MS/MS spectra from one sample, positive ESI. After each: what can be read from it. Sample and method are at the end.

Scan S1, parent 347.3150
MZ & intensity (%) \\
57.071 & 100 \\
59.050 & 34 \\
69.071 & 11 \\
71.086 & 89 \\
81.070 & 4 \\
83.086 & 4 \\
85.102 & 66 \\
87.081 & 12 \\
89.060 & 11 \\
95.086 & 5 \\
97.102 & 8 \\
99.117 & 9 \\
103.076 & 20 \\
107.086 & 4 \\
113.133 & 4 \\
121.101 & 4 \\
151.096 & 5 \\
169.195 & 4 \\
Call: C20H43O4+; most likely C20H42O4 as [M+H]+. No structure assigned. Class: Organooxygen compounds. It comes off at 665 s.

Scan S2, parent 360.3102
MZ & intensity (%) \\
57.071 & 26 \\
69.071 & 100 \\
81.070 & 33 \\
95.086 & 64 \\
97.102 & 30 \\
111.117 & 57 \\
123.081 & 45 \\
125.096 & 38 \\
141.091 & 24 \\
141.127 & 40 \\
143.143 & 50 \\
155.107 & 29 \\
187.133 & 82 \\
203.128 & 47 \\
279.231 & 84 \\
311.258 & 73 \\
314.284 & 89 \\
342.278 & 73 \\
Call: Assigned ions: 187.133 C10H19O3+, 69.071 C5H9+. C20H42NO4+; most likely C20H38O4 as [M+NH4]+. No structure assigned. It comes off at 641 s.

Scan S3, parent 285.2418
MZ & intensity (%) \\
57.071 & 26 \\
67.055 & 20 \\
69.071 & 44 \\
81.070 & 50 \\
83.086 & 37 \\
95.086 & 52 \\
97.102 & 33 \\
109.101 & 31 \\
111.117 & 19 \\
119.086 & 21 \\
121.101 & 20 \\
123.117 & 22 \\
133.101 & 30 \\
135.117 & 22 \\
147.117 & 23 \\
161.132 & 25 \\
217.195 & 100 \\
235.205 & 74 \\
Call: Peaks explained: 235.205 C16H27O+, 217.195 C16H25+. The ion is C17H33O3+. It comes off at 656 s.

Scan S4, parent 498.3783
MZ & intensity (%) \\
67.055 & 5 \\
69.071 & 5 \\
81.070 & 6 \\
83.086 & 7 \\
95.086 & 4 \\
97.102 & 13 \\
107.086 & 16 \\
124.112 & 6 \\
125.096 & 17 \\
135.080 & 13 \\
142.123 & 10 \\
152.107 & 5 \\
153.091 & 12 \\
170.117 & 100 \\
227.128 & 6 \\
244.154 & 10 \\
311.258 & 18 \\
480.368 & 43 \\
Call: C28H52NO6+; most likely C28H51NO6 as [M+H]+. No structure assigned. Class: Glycerolipids. It comes off at 641 s.
Chance of each structure for C28H51NO6 [M+H]+: CCCCCCC=CCCCCCCCC(=O)OC(CO)COC(=O)CCCCCCCC(N)=O (in silico), p=9%; CCCCCCC=CCCCCCCCC(=O)OCC(O)COC(=O)CCCCCCCC(N)=O (in silico), p=4%; none of these, p=87%

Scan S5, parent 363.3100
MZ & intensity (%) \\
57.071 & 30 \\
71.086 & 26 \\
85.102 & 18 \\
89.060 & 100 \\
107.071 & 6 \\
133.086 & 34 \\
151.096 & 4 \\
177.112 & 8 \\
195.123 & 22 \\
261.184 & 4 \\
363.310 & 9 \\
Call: Putatively 3,6,9,12-Tetraoxatetracosan-1-ol (C20H42O5, [M+H]+): CCCCCCCCCCCCOCCOCCOCCOCCO The spectrum does not place double bonds or branches. It comes off at 633 s.

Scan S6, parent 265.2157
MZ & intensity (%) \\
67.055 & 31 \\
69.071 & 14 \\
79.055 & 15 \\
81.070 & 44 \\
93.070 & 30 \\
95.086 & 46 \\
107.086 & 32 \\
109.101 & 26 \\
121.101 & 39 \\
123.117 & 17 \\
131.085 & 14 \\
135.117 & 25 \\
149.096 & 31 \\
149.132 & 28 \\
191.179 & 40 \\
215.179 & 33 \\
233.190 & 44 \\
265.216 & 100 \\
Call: The ion is C17H29O2+. It comes off at 638 s.

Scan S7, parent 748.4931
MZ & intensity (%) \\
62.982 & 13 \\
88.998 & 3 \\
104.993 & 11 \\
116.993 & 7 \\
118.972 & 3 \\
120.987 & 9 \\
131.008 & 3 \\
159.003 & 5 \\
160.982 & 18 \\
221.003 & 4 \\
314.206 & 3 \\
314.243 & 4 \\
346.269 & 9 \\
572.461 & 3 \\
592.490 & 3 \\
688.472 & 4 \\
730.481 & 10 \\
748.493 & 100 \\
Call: No annotation. It comes off at 688 s.

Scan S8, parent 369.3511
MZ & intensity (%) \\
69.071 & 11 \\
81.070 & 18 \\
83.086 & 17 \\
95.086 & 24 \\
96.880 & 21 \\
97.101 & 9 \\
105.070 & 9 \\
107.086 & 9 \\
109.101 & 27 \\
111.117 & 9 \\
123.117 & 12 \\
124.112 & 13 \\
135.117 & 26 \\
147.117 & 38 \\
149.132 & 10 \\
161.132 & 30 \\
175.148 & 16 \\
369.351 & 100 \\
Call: Main product ions: 161.132 C12H17+, 147.117 C11H15+, 135.117 C10H15+, 109.101 C8H13+, 95.086 C7H11+, 81.070 C6H9+. The ion is C27H45+. Class: Steroids and steroid derivatives. It comes off at 731 s.
Chance of each structure: Cholestan-3-One, CC(C)CCCC(C)C1CCC2C3CCC4CC(=O)CCC4(C)C3CCC12C as [M+H-H2O]+, p=18%; 5-beta-cholestan-3-beta,6-beta-diol, CC(C)CCCC(C)C1CCC2C3CC(O)C4CC(O)CCC4(C)C3CCC12C as [M+H-2H2O]+, p=7%; 5beta-cholestane-3alpha,7alpha-diol, CC(C)CCCC(C)C1CCC2C3C(O)CC4CC(O)CCC4(C)C3CCC12C as [M+H-2H2O]+, p=6%; 5alpha-Hydroxycholesterol, CC(C)CCCC(C)C1CCC2C3CCC4(O)CC(O)CCC4(C)C3CCC12C as [M+H-2H2O]+, p=6%; CC(C)CCCC(C)C1CCC2C3CCC4CC(O)CC(O)C4(C)C3CCC12C as [M+H-2H2O]+, p=5%; none of these, p=58%

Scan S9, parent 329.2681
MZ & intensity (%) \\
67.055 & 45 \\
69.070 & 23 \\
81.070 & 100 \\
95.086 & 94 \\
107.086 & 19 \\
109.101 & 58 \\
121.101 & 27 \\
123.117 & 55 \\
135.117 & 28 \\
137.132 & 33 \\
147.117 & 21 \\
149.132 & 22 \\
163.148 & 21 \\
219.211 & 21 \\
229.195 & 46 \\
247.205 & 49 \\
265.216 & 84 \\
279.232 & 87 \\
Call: Fragments: 279.232 C18H31O2+, 247.205 C17H27O+, 123.117 C9H15+, 109.101 C8H13+, 95.086 C7H11+, 81.070 C6H9+. C19H37O4+; most likely C19H36O4 as [M+H]+. No structure assigned. It comes off at 658 s.

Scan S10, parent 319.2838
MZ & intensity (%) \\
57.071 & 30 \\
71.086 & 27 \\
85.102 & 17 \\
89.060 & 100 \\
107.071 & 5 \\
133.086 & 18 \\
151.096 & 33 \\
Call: Main product ions: 151.096 C6H15O4+, 107.071 C4H11O3+, 85.102 C6H13+, 71.086 C5H11+, 57.071 C4H9+. C18H38O4, seen as [M+H]+. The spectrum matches Triethylene Glycol Monododecyl Ether, CCCCCCCCCCCCOCCOCCOCCO (MSI level 2). Chain, branch and double-bond positions are not determined. It comes off at 632 s.

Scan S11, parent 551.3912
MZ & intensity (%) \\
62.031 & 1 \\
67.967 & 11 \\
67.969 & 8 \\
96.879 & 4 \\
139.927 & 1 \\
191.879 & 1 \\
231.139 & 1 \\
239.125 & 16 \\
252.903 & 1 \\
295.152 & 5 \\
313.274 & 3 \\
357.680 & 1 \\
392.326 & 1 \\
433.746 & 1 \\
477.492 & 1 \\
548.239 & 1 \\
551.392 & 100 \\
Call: Not annotated. It comes off at 724 s.

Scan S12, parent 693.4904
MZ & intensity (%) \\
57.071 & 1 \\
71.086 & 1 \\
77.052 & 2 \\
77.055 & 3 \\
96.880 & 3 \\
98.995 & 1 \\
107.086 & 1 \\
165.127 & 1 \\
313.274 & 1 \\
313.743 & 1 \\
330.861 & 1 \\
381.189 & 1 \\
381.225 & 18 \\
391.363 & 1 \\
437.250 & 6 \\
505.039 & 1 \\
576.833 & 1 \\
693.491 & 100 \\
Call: The ion is C38H70NaO9+. This ion alone may not settle the call. It comes off at 705 s.

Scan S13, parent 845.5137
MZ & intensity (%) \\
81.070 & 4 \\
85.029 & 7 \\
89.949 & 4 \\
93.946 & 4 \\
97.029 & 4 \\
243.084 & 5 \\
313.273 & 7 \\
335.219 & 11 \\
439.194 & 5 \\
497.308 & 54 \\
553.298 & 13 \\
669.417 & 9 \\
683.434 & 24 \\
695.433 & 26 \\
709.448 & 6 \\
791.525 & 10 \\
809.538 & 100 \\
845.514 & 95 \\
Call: Unknown. It comes off at 712 s.

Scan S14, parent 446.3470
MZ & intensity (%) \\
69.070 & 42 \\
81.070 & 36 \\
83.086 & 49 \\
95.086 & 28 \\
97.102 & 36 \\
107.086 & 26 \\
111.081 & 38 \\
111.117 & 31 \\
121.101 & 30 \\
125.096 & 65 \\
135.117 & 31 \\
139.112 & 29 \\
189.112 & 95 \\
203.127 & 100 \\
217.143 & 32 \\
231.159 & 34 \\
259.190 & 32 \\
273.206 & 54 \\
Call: Peaks explained: 203.127 C10H19O4+, 189.112 C9H17O4+, 125.096 C8H13O+. C24H48NO6+; most likely C24H44O6 as [M+NH4]+. No structure assigned. Class: Fatty Acyls. It comes off at 660 s.
Chance of each structure for C24H44O6 [M+NH4]+: O=C(O)CCCCCCCCCCCCCOC(=O)CCCCCCCCC(=O)O (in silico), p=12%; none of these, p=88%

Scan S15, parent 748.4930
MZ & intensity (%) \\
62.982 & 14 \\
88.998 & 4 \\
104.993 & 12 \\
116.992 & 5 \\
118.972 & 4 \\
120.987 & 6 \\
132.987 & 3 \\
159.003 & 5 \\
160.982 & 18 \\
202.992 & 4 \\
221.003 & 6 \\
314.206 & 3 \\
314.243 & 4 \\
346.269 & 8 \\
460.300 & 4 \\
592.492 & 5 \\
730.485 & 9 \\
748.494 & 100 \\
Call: Unknown. It comes off at 708 s.

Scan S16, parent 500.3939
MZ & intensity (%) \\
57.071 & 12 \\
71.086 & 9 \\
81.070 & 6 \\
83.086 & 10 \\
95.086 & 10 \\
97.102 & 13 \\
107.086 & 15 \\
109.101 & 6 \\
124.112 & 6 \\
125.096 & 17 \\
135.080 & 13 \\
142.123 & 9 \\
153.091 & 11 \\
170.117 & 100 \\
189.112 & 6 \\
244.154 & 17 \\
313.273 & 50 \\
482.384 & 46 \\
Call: C28H54NO6+; most likely C28H53NO6 as [M+H]+. No structure assigned. Class: Glycerolipids. It comes off at 662 s.

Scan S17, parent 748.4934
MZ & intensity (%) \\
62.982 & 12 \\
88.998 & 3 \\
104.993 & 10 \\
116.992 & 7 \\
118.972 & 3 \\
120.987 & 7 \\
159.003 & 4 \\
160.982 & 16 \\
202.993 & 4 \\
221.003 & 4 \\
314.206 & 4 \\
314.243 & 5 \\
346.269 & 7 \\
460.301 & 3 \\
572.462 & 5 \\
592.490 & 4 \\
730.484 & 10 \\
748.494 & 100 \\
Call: Unassigned. It comes off at 715 s.

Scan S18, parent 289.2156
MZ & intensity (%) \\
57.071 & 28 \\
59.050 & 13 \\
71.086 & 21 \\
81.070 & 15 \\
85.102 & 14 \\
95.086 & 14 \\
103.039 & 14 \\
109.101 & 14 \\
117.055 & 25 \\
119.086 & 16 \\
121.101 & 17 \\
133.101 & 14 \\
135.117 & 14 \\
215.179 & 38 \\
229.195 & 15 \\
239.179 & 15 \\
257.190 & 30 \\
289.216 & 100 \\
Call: The ion is C19H29O2+. It comes off at 647 s.

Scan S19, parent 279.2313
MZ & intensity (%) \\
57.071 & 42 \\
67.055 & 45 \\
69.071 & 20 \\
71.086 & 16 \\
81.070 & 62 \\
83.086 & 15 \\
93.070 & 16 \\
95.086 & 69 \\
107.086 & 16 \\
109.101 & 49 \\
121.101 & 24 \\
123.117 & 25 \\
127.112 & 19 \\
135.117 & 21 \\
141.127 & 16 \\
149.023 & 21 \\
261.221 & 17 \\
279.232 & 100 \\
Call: The ion is C18H31O2+. Class: Fatty Acyls. It comes off at 642 s.

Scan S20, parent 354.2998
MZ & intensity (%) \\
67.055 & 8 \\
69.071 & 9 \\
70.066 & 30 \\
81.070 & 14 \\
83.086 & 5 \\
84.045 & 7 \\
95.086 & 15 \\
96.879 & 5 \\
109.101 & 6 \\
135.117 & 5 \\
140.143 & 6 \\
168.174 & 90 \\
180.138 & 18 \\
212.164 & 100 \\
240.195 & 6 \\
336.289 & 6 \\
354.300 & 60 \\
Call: Fragment formulas: 212.164 C12H22NO2+, 168.174 C11H22N+. The ion is C21H40NO3+. It comes off at 723 s.

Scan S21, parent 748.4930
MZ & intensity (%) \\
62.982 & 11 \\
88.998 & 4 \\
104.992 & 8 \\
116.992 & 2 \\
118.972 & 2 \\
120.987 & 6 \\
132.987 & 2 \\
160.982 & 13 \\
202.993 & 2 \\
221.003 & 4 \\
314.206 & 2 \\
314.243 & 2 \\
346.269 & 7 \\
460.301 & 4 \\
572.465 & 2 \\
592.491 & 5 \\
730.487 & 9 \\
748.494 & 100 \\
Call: Not annotated. It comes off at 696 s.

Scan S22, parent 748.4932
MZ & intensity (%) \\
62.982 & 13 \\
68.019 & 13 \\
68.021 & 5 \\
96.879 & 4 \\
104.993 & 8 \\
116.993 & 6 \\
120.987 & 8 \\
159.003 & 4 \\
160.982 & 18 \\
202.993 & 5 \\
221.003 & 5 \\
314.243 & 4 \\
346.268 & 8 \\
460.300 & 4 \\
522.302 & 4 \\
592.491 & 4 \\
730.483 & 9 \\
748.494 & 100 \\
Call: Unassigned. It comes off at 728 s.

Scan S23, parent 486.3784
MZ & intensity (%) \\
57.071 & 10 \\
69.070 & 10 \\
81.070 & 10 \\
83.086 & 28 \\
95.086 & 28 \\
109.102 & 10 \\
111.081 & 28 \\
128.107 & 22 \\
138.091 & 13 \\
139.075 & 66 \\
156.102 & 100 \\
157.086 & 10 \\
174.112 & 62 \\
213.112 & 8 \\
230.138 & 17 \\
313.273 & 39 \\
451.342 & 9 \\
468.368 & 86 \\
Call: C27H52NO6+; most likely C27H51NO6 as [M+H]+. No structure assigned. Class: Glycerolipids. It comes off at 661 s.

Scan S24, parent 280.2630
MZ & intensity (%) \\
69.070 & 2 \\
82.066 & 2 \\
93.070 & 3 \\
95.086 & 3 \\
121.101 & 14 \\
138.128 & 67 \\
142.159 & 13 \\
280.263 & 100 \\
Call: The ion is C18H34NO+. It comes off at 668 s.

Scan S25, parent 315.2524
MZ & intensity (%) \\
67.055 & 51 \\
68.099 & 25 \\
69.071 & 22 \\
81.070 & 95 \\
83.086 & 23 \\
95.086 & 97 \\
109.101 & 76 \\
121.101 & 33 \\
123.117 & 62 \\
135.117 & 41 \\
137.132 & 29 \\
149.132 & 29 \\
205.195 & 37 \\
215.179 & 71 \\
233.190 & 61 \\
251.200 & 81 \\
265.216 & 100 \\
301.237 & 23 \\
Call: C18H35O4+; most likely C18H34O4 as [M+H]+. No structure assigned. It comes off at 646 s.

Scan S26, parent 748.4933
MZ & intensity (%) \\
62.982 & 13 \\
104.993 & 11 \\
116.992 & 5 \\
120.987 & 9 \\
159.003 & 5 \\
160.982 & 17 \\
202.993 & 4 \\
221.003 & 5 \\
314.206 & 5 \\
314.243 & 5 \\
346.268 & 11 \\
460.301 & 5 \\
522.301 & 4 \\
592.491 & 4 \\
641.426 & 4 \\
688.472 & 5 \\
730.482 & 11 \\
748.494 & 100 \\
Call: No confident match or formula. It comes off at 721 s.

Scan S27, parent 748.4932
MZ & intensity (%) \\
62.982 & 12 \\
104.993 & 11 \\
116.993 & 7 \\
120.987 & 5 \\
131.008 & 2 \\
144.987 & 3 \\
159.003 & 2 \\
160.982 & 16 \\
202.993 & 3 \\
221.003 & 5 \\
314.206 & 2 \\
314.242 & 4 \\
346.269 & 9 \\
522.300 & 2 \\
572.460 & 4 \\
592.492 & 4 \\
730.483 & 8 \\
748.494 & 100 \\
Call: Unassigned. It comes off at 734 s.

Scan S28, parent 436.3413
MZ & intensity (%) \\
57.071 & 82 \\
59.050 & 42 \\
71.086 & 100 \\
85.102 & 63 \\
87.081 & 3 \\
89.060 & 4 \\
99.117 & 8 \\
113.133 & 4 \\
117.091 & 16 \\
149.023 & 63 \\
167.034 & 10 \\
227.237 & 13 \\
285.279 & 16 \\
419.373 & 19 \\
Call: The ion is C26H46NO4+. It comes off at 697 s.
Chance of each structure for C26H42O4 [M+NH4]+: Diisononyl phthalate, CC(C)CCCCCCOC(=O)c1ccccc1C(=O)OCCCCCCC(C)C, p=12%; none of these, p=88%

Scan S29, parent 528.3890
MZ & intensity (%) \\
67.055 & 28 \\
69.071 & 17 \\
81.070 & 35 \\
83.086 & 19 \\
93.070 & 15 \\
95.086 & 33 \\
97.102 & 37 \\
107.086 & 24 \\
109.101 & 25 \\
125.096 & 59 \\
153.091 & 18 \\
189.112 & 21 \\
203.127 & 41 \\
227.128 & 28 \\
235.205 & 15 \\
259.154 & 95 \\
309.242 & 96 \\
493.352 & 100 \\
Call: C29H54NO7+; most likely C29H50O7 as [M+NH4]+. No structure assigned. It comes off at 663 s.
Chance of each structure for C29H50O7 [M+NH4]+: CCCC=CCC=CCCCCCCCC(=O)OC(CO)COC(=O)CCCCCCCC(=O)OC (in silico), p=10%; CCCC=CCC=CCCCCCCCC(=O)OCC(CO)OC(=O)CCCCCCCC(=O)OC (in silico), p=3%; none of these, p=87%

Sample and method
Source given for the study: environmental samples
MS platform: QExactive+
Study design: Interlaboratory ring trial of non-targeted LC-MS/MS of dissolved organic matter (DOM). Seawater DOM extract was mixed with different amounts of Synechococcus algal extract and spiked with standards, and this data set comes from one laboratory. The design supports comparing sample types with differing algal extract proportions.
Run details: material: seawater DOM extract (SPE PPL) mixed with algal extract; treatment: DOM plus high algal extract (45 ug)
Data set: DOM LCMS Interlab Ring Trial - Lab 9
